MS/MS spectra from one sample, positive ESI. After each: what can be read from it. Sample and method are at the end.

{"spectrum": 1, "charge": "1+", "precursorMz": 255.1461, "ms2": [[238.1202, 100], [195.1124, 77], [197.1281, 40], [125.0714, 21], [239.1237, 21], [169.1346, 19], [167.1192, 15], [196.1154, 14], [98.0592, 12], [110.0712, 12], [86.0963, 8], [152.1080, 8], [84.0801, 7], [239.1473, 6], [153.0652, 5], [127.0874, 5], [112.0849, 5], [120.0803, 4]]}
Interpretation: Tentative composition C11H19N4O3+. Retention time: 0.6 min.
Peak assignments: m/z 238.1202 C11H16N3O3+ loss of NH3; m/z 197.1281 C10H17N2O2+ loss of CH2N2O; m/z 195.1124 C10H15N2O2+ loss of CH4N2O; m/z 169.1346 C9H17N2O+ loss of C2H2N2O2; m/z 167.1192 C9H15N2O+ loss of C2H4N2O2; m/z 153.0652 C7H9N2O2+; m/z 152.1080 C9H14NO+; m/z 127.0874 C6H11N2O+; m/z 125.0714 C6H9N2O+; m/z 120.0803 C8H10N+; m/z 110.0712 C5H8N3+; m/z 86.0963 C5H12N+; m/z 84.0801 C5H10N+

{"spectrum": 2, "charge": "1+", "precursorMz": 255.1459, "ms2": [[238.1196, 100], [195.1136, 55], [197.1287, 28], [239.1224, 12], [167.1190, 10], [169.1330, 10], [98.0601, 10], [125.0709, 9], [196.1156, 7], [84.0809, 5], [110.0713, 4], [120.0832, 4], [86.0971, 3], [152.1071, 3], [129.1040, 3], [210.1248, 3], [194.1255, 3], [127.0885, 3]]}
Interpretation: Tentative composition C11H19N4O3+. Retention time: 0.6 min.
Peak assignments: m/z 238.1196 C11H16N3O3+ loss of NH3; m/z 197.1287 C10H17N2O2+ loss of CH2N2O; m/z 195.1136 C10H15N2O2+ loss of CH4N2O; m/z 169.1330 C9H17N2O+ loss of C2H2N2O2; m/z 167.1190 C9H15N2O+ loss of C2H4N2O2; m/z 125.0709 C6H9N2O+; m/z 110.0713 C5H8N3+; m/z 98.0601 C5H8NO+; m/z 84.0809 C5H10N+

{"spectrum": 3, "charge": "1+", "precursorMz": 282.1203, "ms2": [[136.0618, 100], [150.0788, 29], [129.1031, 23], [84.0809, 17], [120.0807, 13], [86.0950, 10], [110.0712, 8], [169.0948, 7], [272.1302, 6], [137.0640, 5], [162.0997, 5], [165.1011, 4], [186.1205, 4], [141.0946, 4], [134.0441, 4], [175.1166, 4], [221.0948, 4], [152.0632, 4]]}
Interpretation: C11H16N5O4+; most likely C11H15N5O4 as [M+H]+. No structure assigned. Retention time: 0.7 min.
Peak assignments: m/z 150.0788 C8H10N2O+•; m/z 136.0618 C5H6N5+; m/z 129.1031 C6H13N2O+; m/z 120.0807 C8H10N+; m/z 110.0712 C5H8N3+; m/z 84.0809 C5H10N+

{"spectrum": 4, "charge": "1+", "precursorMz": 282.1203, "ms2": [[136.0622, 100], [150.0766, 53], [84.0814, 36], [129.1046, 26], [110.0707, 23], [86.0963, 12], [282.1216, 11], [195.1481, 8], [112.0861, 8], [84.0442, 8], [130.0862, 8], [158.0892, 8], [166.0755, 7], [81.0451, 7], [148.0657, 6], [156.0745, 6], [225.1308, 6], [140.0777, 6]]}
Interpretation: Composition C11H16N5O4+; not identified further. Retention time: 0.7 min.
Peak assignments: m/z 282.1216 C11H16N5O4+ (precursor); m/z 150.0766 C5H12NO4+; m/z 136.0622 C5H6N5+; m/z 130.0862 C6H12NO2+; m/z 110.0707 C5H8N3+; m/z 86.0963 C5H12N+; m/z 84.0814 C5H10N+; m/z 84.0442 C4H6NO+; m/z 81.0451 C4H5N2+

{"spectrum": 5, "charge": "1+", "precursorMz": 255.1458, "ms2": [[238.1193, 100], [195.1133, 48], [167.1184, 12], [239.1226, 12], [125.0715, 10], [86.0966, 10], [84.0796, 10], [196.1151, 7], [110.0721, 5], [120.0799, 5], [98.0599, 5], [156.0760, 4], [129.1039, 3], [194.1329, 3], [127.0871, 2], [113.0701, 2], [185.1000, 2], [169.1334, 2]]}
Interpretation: C11H19N4O3+; most likely C11H18N4O3 as [M+H]+. No structure assigned. Retention time: 0.8 min.
Possible structures for C11H18N4O3 [M+H]+ (probability): NC(=O)NCCCC1NC(=O)C2CCCN2C1=O (in silico) 0.22; not listed 0.78
Peak assignments: m/z 238.1193 C11H16N3O3+ loss of NH3; m/z 195.1133 C10H15N2O2+ loss of CH4N2O; m/z 167.1184 C9H15N2O+ loss of C2H4N2O2; m/z 125.0715 C6H9N2O+; m/z 110.0721 C5H8N3+; m/z 98.0599 C5H8NO+; m/z 86.0966 C5H12N+

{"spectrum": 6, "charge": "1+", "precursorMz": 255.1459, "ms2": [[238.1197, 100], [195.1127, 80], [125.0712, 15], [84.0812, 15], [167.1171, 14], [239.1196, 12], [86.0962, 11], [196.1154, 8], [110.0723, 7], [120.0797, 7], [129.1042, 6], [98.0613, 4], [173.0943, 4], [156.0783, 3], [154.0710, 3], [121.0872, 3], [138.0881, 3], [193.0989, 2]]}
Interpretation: Tentative composition C11H19N4O3+. Retention time: 0.8 min.
Peak assignments: m/z 238.1197 C11H16N3O3+ loss of NH3; m/z 195.1127 C10H15N2O2+ loss of CH4N2O; m/z 125.0712 C6H9N2O+; m/z 110.0723 C5H8N3+; m/z 86.0962 C5H12N+; m/z 84.0812 C5H10N+

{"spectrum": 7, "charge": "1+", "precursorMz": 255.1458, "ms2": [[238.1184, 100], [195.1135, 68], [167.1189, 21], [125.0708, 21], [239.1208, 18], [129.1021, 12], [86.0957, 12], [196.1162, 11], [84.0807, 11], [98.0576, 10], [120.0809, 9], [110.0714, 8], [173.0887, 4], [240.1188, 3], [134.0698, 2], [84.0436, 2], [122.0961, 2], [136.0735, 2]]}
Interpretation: Tentative composition C11H19N4O3+. Retention time: 0.8 min.
Peak assignments: m/z 238.1184 C11H16N3O3+ loss of NH3; m/z 195.1135 C10H15N2O2+ loss of CH4N2O; m/z 167.1189 C9H15N2O+ loss of C2H4N2O2; m/z 129.1021 C6H13N2O+; m/z 125.0708 C6H9N2O+; m/z 120.0809 C8H10N+; m/z 110.0714 C5H8N3+; m/z 86.0957 C5H12N+; m/z 84.0807 C5H10N+

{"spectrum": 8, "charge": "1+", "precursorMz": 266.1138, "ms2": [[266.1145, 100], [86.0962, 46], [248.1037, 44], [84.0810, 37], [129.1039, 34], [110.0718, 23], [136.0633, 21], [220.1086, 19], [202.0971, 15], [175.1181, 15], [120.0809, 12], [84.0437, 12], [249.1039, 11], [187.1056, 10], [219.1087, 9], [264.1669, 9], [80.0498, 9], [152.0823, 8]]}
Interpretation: Tentative composition C12H16N3O4+. Retention time: 0.9 min.
Possible structures for C12H15N3O4 [M+H]+ (probability): O=C(O)C(Cc1cnc[nH]1)NCc1ccc(CO)o1 0.19; not listed 0.81
Peak assignments: m/z 266.1145 C12H16N3O4+ (precursor); m/z 248.1037 C12H14N3O3+ loss of H2O; m/z 220.1086 C11H14N3O2+ loss of CH2O2; m/z 202.0971 C11H12N3O+ loss of CH2O2 + H2O; m/z 152.0823 C7H10N3O+; m/z 136.0633 C7H8N2O+•; m/z 120.0809 C8H10N+; m/z 110.0718 C5H8N3+; m/z 86.0962 C5H12N+; m/z 84.0810 C5H10N+; m/z 84.0437 C4H6NO+; m/z 80.0498 C5H6N+

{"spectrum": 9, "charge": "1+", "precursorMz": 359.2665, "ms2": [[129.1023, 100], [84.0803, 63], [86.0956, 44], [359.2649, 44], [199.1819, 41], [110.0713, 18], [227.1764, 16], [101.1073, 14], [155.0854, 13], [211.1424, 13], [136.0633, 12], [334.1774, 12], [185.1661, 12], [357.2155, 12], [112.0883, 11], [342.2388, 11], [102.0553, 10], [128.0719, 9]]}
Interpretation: Tentative composition C17H35N4O4+. Retention time: 1.0 min.
Possible structures for C17H34N4O4 [M+H]+ (probability): Lys-Val-Leu, CC(C)CC(NC(=O)C(NC(=O)C(N)CCCCN)C(C)C)C(=O)O 0.14; Lys-Ile-Val, CCC(C)C(NC(=O)C(N)CCCCN)C(=O)NC(C(=O)O)C(C)C 0.08; Lys-Val-Ile, CCC(C)C(NC(=O)C(NC(=O)C(N)CCCCN)C(C)C)C(=O)O 0.06; CCCC(NC(=O)C(N)CCCCN)C(=O)NC(CC(C)C)C(=O)O (in silico) 0.03; not listed 0.69
Peak assignments: m/z 359.2649 C17H35N4O4+ (precursor); m/z 342.2388 C17H32N3O4+ loss of NH3; m/z 227.1764 C12H23N2O2+; m/z 199.1819 C11H23N2O+; m/z 185.1661 C10H21N2O+; m/z 155.0854 C12H11+; m/z 136.0633 C7H8N2O+•; m/z 129.1023 C6H13N2O+; m/z 110.0713 C5H8N3+; m/z 102.0553 C4H8NO2+; m/z 101.1073 C5H13N2+; m/z 86.0956 C5H12N+; m/z 84.0803 C5H10N+

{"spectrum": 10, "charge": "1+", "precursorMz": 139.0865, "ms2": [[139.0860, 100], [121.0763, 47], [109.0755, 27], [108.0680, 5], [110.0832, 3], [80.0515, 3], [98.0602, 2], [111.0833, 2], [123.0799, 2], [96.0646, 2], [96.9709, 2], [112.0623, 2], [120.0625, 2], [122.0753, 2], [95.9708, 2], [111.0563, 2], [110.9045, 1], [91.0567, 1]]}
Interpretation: C7H11N2O+; most likely C7H10N2O as [M+H]+. No structure assigned. Retention time: 1.0 min.
Possible structures for C7H10N2O [M+H]+ (probability): 2-(3-methylpyrazin-2-yl)ethanol, Cc1nccnc1CCO 0.30; 2-(6-methylpyrazin-2-yl)ethanol, Cc1cncc(CCO)n1 0.21; 2-(5-methylpyrazin-2-yl)ethanol, Cc1cnc(CCO)cn1 0.05; 3-(2-methyl-1H-imidazol-5-yl)prop-2-en-1-ol, Cc1ncc(C=CCO)[nH]1 0.03; not listed 0.41
Peak assignments: m/z 139.0860 C7H11N2O+ (precursor); m/z 121.0763 C7H9N2+ loss of H2O; m/z 109.0755 C6H9N2+ loss of CH2O; m/z 108.0680 C6H8N2+•; m/z 98.0602 C5H8NO+ loss of C2H3N

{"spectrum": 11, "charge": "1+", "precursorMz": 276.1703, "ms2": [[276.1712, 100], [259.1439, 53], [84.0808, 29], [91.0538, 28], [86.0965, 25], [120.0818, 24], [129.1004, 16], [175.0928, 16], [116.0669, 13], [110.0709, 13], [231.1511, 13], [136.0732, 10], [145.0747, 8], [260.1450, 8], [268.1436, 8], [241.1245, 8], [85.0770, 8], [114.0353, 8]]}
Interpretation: Composition C15H22N3O2+; not identified further. Retention time: 1.0 min.
Possible structures for C15H21N3O2 [M+H]+ (probability): 3-(4-aminobutyl)-6-benzylpiperazine-2,5-dione, NCCCCC1NC(=O)C(Cc2ccccc2)NC1=O 0.41; not listed 0.59
Peak assignments: m/z 276.1712 C15H22N3O2+ (precursor); m/z 259.1439 C15H19N2O2+ loss of NH3; m/z 231.1511 C14H19N2O+ loss of CH3NO; m/z 120.0818 C8H10N+; m/z 110.0709 C5H8N3+; m/z 91.0538 C7H7+; m/z 86.0965 C5H12N+; m/z 85.0770 C4H9N2+; m/z 84.0808 C5H10N+

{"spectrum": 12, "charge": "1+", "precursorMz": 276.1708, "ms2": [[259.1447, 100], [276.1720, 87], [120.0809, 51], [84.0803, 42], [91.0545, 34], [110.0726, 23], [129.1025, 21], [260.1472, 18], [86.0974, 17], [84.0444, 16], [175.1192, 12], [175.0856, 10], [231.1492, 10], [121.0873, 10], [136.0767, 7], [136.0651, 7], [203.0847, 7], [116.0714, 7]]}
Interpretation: Composition C15H22N3O2+; not identified further. Class: Carboxylic acids and derivatives. Retention time: 1.1 min.
Possible structures for C15H21N3O2 [M+H]+ (probability): 3-(4-aminobutyl)-6-benzylpiperazine-2,5-dione, NCCCCC1NC(=O)C(Cc2ccccc2)NC1=O 0.41; not listed 0.59
Peak assignments: m/z 276.1720 C15H22N3O2+ (precursor); m/z 259.1447 C15H19N2O2+ loss of NH3; m/z 231.1492 C14H19N2O+ loss of CH3NO; m/z 136.0767 C8H10NO+; m/z 129.1025 C6H13N2O+; m/z 120.0809 C8H10N+; m/z 116.0714 C5H10NO2+; m/z 91.0545 C7H7+; m/z 86.0974 C5H12N+; m/z 84.0803 C5H10N+; m/z 84.0444 C4H6NO+

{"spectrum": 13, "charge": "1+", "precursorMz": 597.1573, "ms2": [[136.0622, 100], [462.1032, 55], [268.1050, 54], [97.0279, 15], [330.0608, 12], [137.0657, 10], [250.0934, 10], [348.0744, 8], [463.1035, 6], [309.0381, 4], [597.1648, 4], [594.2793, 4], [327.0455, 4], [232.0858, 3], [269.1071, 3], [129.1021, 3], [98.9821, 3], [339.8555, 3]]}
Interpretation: C20H26N10O10P+; most likely C20H25N10O10P as [M+H]+. No structure assigned. Retention time: 1.1 min.
Possible structures for C20H25N10O10P [M+H]+ (probability): Nc1ncnc2c1ncn2C1OC(COP(=O)(O)OC2C(CO)OC(n3cnc4c(N)ncnc43)C2O)C(O)C1O 0.46; Nc1ncnc2c1ncn2C1OC(COP(=O)(O)OC2C(O)C(CO)OC2n2cnc3c(N)ncnc32)C(O)C1O 0.18; Nc1ncnc2c1ncn2C1OC(COP(=O)(O)OCC2OC(n3cnc4c(N)ncnc43)C(O)C2O)C(O)C1O 0.03; Nc1ncnc2c1ncn2C1OC(CO)C(OP(=O)(O)OC2C(CO)OC(n3cnc4c(N)ncnc43)C2O)C1O 0.03; not listed 0.30
Peak assignments: m/z 597.1648 C20H26N10O10P+ (precursor); m/z 136.0622 C5H6N5+; m/z 97.0279 C5H5O2+

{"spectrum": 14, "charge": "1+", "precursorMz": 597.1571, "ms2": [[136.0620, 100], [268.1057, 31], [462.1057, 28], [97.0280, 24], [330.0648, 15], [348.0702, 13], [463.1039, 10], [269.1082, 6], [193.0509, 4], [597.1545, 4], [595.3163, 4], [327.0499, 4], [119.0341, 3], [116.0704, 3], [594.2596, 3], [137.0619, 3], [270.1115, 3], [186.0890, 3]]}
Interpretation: C20H26N10O10P+; most likely C20H25N10O10P as [M+H]+. No structure assigned. Class: Purine nucleotides. Retention time: 1.1 min.
Possible structures for C20H25N10O10P [M+H]+ (probability): Nc1ncnc2c1ncn2C1OC(COP(=O)(O)OC2C(CO)OC(n3cnc4c(N)ncnc43)C2O)C(O)C1O 0.46; Nc1ncnc2c1ncn2C1OC(COP(=O)(O)OC2C(O)C(CO)OC2n2cnc3c(N)ncnc32)C(O)C1O 0.18; Nc1ncnc2c1ncn2C1OC(COP(=O)(O)OCC2OC(n3cnc4c(N)ncnc43)C(O)C2O)C(O)C1O 0.03; Nc1ncnc2c1ncn2C1OC(CO)C(OP(=O)(O)OC2C(CO)OC(n3cnc4c(N)ncnc43)C2O)C1O 0.03; not listed 0.30
Peak assignments: m/z 597.1545 C20H26N10O10P+ (precursor); m/z 136.0620 C5H6N5+; m/z 97.0280 C5H5O2+

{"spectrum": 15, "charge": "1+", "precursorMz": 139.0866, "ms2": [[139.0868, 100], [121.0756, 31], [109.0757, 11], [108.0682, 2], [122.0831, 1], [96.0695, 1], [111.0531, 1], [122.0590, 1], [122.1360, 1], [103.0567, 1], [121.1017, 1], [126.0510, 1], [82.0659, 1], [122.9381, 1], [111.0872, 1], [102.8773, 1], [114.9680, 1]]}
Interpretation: C7H11N2O+; most likely C7H10N2O as [M+H]+. No structure assigned. Retention time: 1.1 min.
Possible structures for C7H10N2O [M+H]+ (probability): 2-(3-methylpyrazin-2-yl)ethanol, Cc1nccnc1CCO 0.30; 2-(6-methylpyrazin-2-yl)ethanol, Cc1cncc(CCO)n1 0.21; 2-(5-methylpyrazin-2-yl)ethanol, Cc1cnc(CCO)cn1 0.05; 3-(2-methyl-1H-imidazol-5-yl)prop-2-en-1-ol, Cc1ncc(C=CCO)[nH]1 0.03; not listed 0.41
Peak assignments: m/z 139.0868 C7H11N2O+ (precursor); m/z 121.0756 C7H9N2+ loss of H2O; m/z 109.0757 C6H9N2+ loss of CH2O

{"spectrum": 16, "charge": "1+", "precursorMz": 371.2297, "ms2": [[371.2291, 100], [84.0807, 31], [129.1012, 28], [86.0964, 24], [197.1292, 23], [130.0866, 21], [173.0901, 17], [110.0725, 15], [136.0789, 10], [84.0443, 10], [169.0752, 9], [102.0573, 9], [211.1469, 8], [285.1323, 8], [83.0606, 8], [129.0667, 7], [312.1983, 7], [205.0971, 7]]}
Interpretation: Composition C17H31N4O5+; not identified further. Retention time: 1.1 min.
Peak assignments: m/z 371.2291 C17H31N4O5+ (precursor); m/z 285.1323 C12H19N3O5+•; m/z 197.1292 C10H17N2O2+; m/z 130.0866 C6H12NO2+; m/z 129.0667 C5H9N2O2+; m/z 86.0964 C5H12N+; m/z 84.0807 C5H10N+; m/z 84.0443 C4H6NO+; m/z 83.0606 C4H7N2+

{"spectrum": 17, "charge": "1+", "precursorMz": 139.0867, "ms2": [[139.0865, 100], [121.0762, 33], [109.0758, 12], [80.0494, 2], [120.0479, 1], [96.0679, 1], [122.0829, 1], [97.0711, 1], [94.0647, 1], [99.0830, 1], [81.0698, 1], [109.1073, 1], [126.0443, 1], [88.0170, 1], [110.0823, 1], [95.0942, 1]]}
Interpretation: C7H11N2O+; most likely C7H10N2O as [M+H]+. No structure assigned. Retention time: 1.1 min.
Possible structures for C7H10N2O [M+H]+ (probability): 2-(3-methylpyrazin-2-yl)ethanol, Cc1nccnc1CCO 0.30; 2-(6-methylpyrazin-2-yl)ethanol, Cc1cncc(CCO)n1 0.21; 2-(5-methylpyrazin-2-yl)ethanol, Cc1cnc(CCO)cn1 0.05; 3-(2-methyl-1H-imidazol-5-yl)prop-2-en-1-ol, Cc1ncc(C=CCO)[nH]1 0.03; not listed 0.41
Peak assignments: m/z 139.0865 C7H11N2O+ (precursor); m/z 121.0762 C7H9N2+ loss of H2O; m/z 109.0758 C6H9N2+ loss of CH2O; m/z 80.0494 C5H6N+ loss of C2H5NO

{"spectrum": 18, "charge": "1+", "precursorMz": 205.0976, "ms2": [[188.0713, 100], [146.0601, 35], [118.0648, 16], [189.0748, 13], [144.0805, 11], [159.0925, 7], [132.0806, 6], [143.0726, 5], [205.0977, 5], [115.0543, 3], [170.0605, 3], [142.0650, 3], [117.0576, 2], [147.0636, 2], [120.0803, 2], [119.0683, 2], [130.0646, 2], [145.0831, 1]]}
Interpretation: Neutral formula C11H12N2O2 ([M+H]+); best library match Tryptophan, SMILES NC(Cc1c[nH]c2ccccc12)C(=O)O. Alternative with the same formula: O=C(O)CNCc1c[nH]c2ccccc12. (Indoles and derivatives). Retention time: 1.2 min.
Peak assignments: m/z 205.0977 C11H13N2O2+ (precursor); m/z 188.0713 C11H10NO2+ loss of NH3; m/z 170.0605 C11H8NO+ loss of H2O + NH3; m/z 159.0925 C10H11N2+ loss of CH2O2; m/z 146.0601 C9H8NO+ loss of C2H5NO; m/z 144.0805 C10H10N+ loss of CH3NO2; m/z 142.0650 C10H8N+ loss of CH5NO2; m/z 132.0806 C9H10N+ loss of C2H3NO2; m/z 130.0646 C9H8N+ loss of C2H5NO2; m/z 118.0648 C8H8N+ loss of C3H5NO2; m/z 115.0543 C9H7+ loss of C2H6N2O2

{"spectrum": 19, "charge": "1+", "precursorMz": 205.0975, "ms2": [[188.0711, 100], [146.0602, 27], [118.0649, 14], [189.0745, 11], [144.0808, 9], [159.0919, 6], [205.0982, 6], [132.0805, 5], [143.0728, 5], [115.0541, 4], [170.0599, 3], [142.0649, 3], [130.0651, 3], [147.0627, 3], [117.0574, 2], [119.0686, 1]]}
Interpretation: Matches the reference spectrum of Tryptophan. Formula C11H12N2O2, ion [M+H]+, structure NC(Cc1c[nH]c2ccccc12)C(=O)O. The spectrum does not separate it from O=C(O)CNCc1c[nH]c2ccccc12. Retention time: 1.2 min.
Peak assignments: m/z 205.0982 C11H13N2O2+ (precursor); m/z 188.0711 C11H10NO2+ loss of NH3; m/z 170.0599 C11H8NO+ loss of H2O + NH3; m/z 159.0919 C10H11N2+ loss of CH2O2; m/z 146.0602 C9H8NO+ loss of C2H5NO; m/z 144.0808 C10H10N+ loss of CH3NO2; m/z 142.0649 C10H8N+ loss of CH5NO2; m/z 132.0805 C9H10N+ loss of C2H3NO2; m/z 130.0651 C9H8N+ loss of C2H5NO2; m/z 118.0649 C8H8N+ loss of C3H5NO2; m/z 115.0541 C9H7+ loss of C2H6N2O2

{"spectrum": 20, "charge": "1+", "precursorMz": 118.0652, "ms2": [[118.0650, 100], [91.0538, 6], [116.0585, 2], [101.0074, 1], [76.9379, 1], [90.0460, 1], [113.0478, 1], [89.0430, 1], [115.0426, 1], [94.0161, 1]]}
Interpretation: Composition C8H8N+; not identified further. Retention time: 1.3 min.
Peak assignments: m/z 118.0650 C8H8N+ (precursor); m/z 91.0538 C7H7+ loss of HCN; m/z 90.0460 C7H6+•

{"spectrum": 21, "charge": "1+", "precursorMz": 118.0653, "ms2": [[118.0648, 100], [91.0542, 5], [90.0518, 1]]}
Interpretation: Composition C8H8N+; not identified further. Retention time: 1.3 min.
Peak assignments: m/z 118.0648 C8H8N+ (precursor); m/z 91.0542 C7H7+ loss of HCN

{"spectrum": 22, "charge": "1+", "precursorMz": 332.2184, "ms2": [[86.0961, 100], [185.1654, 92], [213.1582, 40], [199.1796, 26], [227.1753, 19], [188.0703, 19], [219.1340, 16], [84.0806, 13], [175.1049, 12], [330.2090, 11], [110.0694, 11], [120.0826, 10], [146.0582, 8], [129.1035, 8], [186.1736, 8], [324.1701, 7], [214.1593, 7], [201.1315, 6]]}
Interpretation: C15H30N3O5+; most likely C15H29N3O5 as [M+H]+. No structure assigned. Retention time: 1.3 min.
Peak assignments: m/z 227.1753 C12H23N2O2+; m/z 219.1340 C9H19N2O4+; m/z 185.1654 C10H21N2O+; m/z 129.1035 C6H13N2O+; m/z 86.0961 C5H12N+; m/z 84.0806 C5H10N+

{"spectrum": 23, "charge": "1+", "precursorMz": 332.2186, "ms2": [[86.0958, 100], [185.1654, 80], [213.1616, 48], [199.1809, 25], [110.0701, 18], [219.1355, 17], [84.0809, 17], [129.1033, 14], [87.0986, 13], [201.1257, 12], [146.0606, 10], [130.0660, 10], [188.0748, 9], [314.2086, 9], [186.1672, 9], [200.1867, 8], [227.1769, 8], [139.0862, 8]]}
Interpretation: C15H30N3O5+; most likely C15H29N3O5 as [M+H]+. No structure assigned. Class: Polypeptides. Retention time: 1.3 min.
Possible structures for C15H29N3O5 [M+H]+ (probability): Ile-Val-Thr, CCC(C)C(N)C(=O)NC(C(=O)NC(C(=O)O)C(C)O)C(C)C 0.26; Leu-Val-Thr, CC(C)CC(N)C(=O)NC(C(=O)NC(C(=O)O)C(C)O)C(C)C 0.21; not listed 0.53
Peak assignments: m/z 314.2086 C15H28N3O4+ loss of H2O; m/z 227.1769 C12H23N2O2+; m/z 219.1355 C9H19N2O4+; m/z 201.1257 C12H15N3+•; m/z 199.1809 C11H23N2O+; m/z 185.1654 C10H21N2O+; m/z 146.0606 C9H8NO+; m/z 139.0862 C7H11N2O+; m/z 130.0660 C9H8N+; m/z 129.1033 C6H13N2O+; m/z 86.0958 C5H12N+; m/z 84.0809 C5H10N+

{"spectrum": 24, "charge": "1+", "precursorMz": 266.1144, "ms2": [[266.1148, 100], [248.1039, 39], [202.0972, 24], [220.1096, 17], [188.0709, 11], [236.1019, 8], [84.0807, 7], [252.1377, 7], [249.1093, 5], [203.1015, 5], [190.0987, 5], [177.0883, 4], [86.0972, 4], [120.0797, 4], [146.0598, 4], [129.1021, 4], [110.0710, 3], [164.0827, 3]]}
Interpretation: C12H16N3O4+; most likely C12H15N3O4 as [M+H]+. No structure assigned. Retention time: 1.3 min.
Peak assignments: m/z 266.1148 C12H16N3O4+ (precursor); m/z 248.1039 C12H14N3O3+ loss of H2O; m/z 236.1019 C11H14N3O3+ loss of CH2O; m/z 220.1096 C11H14N3O2+ loss of CH2O2; m/z 202.0972 C11H12N3O+ loss of CH2O2 + H2O; m/z 190.0987 C10H12N3O+ loss of C2H4O3; m/z 188.0709 C11H10NO2+ loss of CH6N2O2; m/z 177.0883 C6H13N2O4+ loss of C6H3N; m/z 164.0827 C8H10N3O+; m/z 146.0598 C9H8NO+; m/z 129.1021 C6H13N2O+; m/z 110.0710 C5H8N3+; m/z 86.0972 C5H12N+; m/z 84.0807 C5H10N+

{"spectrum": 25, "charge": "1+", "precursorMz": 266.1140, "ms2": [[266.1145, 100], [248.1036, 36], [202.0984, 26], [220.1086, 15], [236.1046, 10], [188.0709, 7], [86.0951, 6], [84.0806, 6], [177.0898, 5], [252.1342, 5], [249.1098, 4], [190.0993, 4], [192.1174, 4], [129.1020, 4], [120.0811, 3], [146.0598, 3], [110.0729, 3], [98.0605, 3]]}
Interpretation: C12H16N3O4+; most likely C12H15N3O4 as [M+H]+. No structure assigned. Retention time: 1.3 min.
Peak assignments: m/z 266.1145 C12H16N3O4+ (precursor); m/z 248.1036 C12H14N3O3+ loss of H2O; m/z 236.1046 C11H14N3O3+ loss of CH2O; m/z 220.1086 C11H14N3O2+ loss of CH2O2; m/z 202.0984 C11H12N3O+ loss of CH2O2 + H2O; m/z 188.0709 C11H10NO2+ loss of CH6N2O2; m/z 177.0898 C9H11N3O+•; m/z 146.0598 C9H8NO+; m/z 129.1020 C6H13N2O+; m/z 120.0811 C8H10N+; m/z 98.0605 C5H8NO+; m/z 84.0806 C5H10N+

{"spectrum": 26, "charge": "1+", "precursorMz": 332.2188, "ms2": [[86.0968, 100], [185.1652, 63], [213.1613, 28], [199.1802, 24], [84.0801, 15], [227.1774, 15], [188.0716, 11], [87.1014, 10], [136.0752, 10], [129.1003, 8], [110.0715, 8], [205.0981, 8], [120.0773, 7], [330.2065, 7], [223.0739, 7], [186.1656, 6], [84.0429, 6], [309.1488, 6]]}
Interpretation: C15H30N3O5+; most likely C15H29N3O5 as [M+H]+. No structure assigned. Retention time: 1.3 min.
Peak assignments: m/z 213.1613 C11H21N2O2+; m/z 199.1802 C11H23N2O+; m/z 185.1652 C10H21N2O+; m/z 136.0752 C8H10NO+; m/z 120.0773 C3H10N3O2+; m/z 110.0715 C5H8N3+; m/z 86.0968 C5H12N+; m/z 84.0801 C5H10N+

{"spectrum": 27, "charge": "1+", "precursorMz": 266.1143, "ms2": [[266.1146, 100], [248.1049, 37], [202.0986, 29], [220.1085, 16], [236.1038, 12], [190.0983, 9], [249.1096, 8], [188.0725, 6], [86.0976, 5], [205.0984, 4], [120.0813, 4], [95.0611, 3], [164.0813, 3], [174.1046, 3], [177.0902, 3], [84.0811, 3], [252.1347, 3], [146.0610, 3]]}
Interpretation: C12H16N3O4+; most likely C12H15N3O4 as [M+H]+. No structure assigned. Retention time: 1.3 min.
Peak assignments: m/z 266.1146 C12H16N3O4+ (precursor); m/z 248.1049 C12H14N3O3+ loss of H2O; m/z 236.1038 C11H14N3O3+ loss of CH2O; m/z 220.1085 C11H14N3O2+ loss of CH2O2; m/z 205.0984 C11H13N2O2+ loss of CH3NO2; m/z 202.0986 C11H12N3O+ loss of CH2O2 + H2O; m/z 190.0983 C10H12N3O+ loss of C2H4O3; m/z 164.0813 C8H10N3O+; m/z 146.0610 C9H8NO+; m/z 120.0813 C8H10N+; m/z 95.0611 C5H7N2+; m/z 86.0976 C5H12N+; m/z 84.0811 C5H10N+

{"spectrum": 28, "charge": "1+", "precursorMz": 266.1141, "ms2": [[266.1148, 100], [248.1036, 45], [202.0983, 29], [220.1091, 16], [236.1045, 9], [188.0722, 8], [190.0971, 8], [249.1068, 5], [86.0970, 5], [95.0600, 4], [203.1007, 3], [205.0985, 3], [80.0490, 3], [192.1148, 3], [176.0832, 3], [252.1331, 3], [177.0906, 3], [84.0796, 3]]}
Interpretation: C12H16N3O4+; most likely C12H15N3O4 as [M+H]+. No structure assigned. Retention time: 1.4 min.
Peak assignments: m/z 266.1148 C12H16N3O4+ (precursor); m/z 248.1036 C12H14N3O3+ loss of H2O; m/z 236.1045 C11H14N3O3+ loss of CH2O; m/z 220.1091 C11H14N3O2+ loss of CH2O2; m/z 205.0985 C11H13N2O2+ loss of CH3NO2; m/z 202.0983 C11H12N3O+ loss of CH2O2 + H2O; m/z 190.0971 C10H12N3O+ loss of C2H4O3; m/z 188.0722 C11H10NO2+ loss of CH6N2O2; m/z 177.0906 C11H13O2+ loss of CH3N3O2; m/z 95.0600 C5H7N2+; m/z 86.0970 C5H12N+; m/z 80.0490 C5H6N+

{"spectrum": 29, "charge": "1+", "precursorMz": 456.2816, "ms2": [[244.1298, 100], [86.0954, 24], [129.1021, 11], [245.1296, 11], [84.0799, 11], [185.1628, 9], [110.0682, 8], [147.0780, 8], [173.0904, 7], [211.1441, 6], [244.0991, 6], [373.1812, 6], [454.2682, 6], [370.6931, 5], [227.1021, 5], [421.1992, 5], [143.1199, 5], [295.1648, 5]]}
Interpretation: C21H38N5O6+; most likely C21H37N5O6 as [M+H]+. No structure assigned. Retention time: 2.0 min.
Peak assignments: m/z 295.1648 C15H23N2O4+; m/z 245.1296 C14H17N2O2+; m/z 244.1298 C10H18N3O4+; m/z 227.1021 C10H15N2O4+; m/z 211.1441 C11H19N2O2+; m/z 129.1021 C6H13N2O+

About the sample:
Organism: Eggerthella lenta
Instrument: maXis
Preparation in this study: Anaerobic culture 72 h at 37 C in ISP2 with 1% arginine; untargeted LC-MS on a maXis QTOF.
This injection: strain: RC46F; medium: ISP2 with 1% arginine; setting: anaerobic, 37 C; method: maXis; time: 72 h
Project: UCSF E lenta cultures of 30 isolates
Keywords: culture
